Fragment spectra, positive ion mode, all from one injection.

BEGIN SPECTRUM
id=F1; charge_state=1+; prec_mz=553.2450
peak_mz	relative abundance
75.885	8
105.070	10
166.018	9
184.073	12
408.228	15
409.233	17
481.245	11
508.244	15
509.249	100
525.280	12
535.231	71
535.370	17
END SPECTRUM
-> Unassigned. tR 10.7 min.

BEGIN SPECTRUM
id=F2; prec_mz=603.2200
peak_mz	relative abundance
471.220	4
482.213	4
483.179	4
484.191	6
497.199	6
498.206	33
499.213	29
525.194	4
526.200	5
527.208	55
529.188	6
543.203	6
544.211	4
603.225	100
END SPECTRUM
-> Unassigned. tR 11.2 min.

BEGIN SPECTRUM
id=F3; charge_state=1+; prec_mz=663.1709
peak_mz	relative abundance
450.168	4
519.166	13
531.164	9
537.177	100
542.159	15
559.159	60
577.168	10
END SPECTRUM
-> Not annotated. tR 10.4 min.

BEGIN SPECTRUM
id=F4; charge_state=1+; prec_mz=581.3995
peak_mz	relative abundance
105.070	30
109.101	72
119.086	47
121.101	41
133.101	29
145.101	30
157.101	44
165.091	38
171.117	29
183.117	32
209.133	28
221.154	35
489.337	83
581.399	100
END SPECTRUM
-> Peaks explained: 489.337 C33H45O3+, 157.101 C12H13+, 119.086 C9H11+, 109.101 C8H13+. Ion C40H53O3+, likely [M+H]+ of C40H52O3; structure open. Confidence 0.80. tR 10.6 min.

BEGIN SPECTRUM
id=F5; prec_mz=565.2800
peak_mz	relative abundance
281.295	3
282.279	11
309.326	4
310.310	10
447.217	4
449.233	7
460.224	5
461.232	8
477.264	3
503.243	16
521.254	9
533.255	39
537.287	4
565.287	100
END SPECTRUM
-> No annotation. tR 11.6 min.

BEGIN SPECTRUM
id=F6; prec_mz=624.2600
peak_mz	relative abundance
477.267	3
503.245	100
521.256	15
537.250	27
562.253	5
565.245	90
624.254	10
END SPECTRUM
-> No annotation. tR 11.2 min.

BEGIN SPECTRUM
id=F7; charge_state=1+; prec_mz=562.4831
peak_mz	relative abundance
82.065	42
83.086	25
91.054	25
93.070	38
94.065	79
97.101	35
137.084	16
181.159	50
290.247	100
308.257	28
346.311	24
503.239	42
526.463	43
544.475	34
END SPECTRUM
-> Ion formula probably C35H64NO4+. Confidence 0.79. tR 12.0 min.

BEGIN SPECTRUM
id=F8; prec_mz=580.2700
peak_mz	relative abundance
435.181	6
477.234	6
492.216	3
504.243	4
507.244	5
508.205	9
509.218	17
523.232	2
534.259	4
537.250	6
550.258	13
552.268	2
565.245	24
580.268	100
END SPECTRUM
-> Not annotated. tR 11.7 min.

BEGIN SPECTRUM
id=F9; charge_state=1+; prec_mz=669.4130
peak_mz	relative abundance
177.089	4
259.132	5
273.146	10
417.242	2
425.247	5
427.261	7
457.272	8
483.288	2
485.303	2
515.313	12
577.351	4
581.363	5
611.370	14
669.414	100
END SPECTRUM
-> Ion C41H58NaO6+, likely [M+Na]+ of C41H58O6; structure open. Confidence 0.92. tR 10.8 min.

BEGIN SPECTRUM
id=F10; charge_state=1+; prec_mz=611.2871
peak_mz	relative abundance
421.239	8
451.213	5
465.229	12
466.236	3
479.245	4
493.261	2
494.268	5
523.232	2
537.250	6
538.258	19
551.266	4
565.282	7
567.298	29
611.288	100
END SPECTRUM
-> Fragments: 567.298 C34H39N4O4+, 565.282 C34H37N4O4+, 537.250 C32H33N4O4+. Ion C35H39N4O6+, likely [M+H]+ of C35H38N4O6; structure open. Class: Tetrapyrroles and derivatives. Confidence 0.97. tR 10.5 min.
Ranked candidates for C35H38N4O6 [M+H]+: CCC1=C(C)C2=NC1=CC1=NC(=C(CC(=O)OC)C3=NC(=CC4=NC(=C2)C(CC)=C4C)C(C)C3CCC(=O)O)C(C(=O)O)=C1C (in silico): 0.06 | CCC1c2cc3[nH]c4c(c3C)C(=O)C(C(=O)O)c4c3nc(cc4[nH]c(cc(n2)C1C)c(C(C)=O)c4C)C(C)C3CCC(=O)OC: 0.06 | other: 0.88

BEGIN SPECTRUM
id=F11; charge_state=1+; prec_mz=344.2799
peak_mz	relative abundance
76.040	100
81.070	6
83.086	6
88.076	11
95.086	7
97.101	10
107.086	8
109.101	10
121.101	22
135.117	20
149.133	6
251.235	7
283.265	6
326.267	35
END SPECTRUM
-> Peaks explained: 135.117 C10H15+, 121.101 C9H13+, 76.040 C2H6NO2+. Ion formula C19H38NO4+; adduct and structure open. Confidence 1.00. tR 10.6 min.

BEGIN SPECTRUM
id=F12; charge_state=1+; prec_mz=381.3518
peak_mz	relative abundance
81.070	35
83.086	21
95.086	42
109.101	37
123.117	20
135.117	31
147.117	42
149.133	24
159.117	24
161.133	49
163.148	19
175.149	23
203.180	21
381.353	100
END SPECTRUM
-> Peaks explained: 161.133 C12H17+, 147.117 C11H15+, 135.117 C10H15+, 109.101 C8H13+, 95.086 C7H11+, 81.070 C6H9+. Ion formula C28H45+; adduct and structure open. Class: Steroids and steroid derivatives. Confidence 0.98. tR 12.3 min.

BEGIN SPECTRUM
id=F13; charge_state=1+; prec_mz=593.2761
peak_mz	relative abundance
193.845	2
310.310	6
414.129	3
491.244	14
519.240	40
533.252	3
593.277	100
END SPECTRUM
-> Ion C35H37N4O5+, likely [M+H]+ of C35H36N4O5; structure open. Confidence 0.96. tR 11.2 min.
Ranked candidates for C35H36N4O5 [M+H]+: C=CC1=C(C)c2cc3[nH]c(cc4nc(cc5[nH]c(cc1n2)c(C)c5C=C)C(C)=C4C(O)CC(=O)OC)c(CCC(=O)O)c3C: 0.30 | C=CC1=C(C)c2cc3[nH]c(cc4nc(cc5[nH]c(cc1n2)c(C)c5C=C)C(C)(O)C41CCC(=O)O1)c(CCC(=O)OC)c3C: 0.26 | other: 0.44

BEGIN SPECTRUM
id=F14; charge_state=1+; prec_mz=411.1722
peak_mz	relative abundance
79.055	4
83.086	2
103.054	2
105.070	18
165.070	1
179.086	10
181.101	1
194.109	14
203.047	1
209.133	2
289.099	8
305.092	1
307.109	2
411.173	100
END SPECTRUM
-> Ion C24H28O4P+, likely [M+H]+ of C24H27O4P; structure open. Class: Organic phosphoric acids and derivatives. Confidence 0.97. tR 11.2 min.

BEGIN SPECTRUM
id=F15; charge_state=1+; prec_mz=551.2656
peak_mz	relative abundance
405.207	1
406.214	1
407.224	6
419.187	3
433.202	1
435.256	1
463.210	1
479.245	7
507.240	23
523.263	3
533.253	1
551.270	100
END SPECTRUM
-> Not annotated. tR 10.6 min.

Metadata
Source given for the study: environmental samples
Instrument: Q Exactive
Study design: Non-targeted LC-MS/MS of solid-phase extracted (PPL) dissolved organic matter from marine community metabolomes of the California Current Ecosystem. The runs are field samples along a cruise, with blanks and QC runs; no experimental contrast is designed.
Material: seawater dissolved organic matter
Method: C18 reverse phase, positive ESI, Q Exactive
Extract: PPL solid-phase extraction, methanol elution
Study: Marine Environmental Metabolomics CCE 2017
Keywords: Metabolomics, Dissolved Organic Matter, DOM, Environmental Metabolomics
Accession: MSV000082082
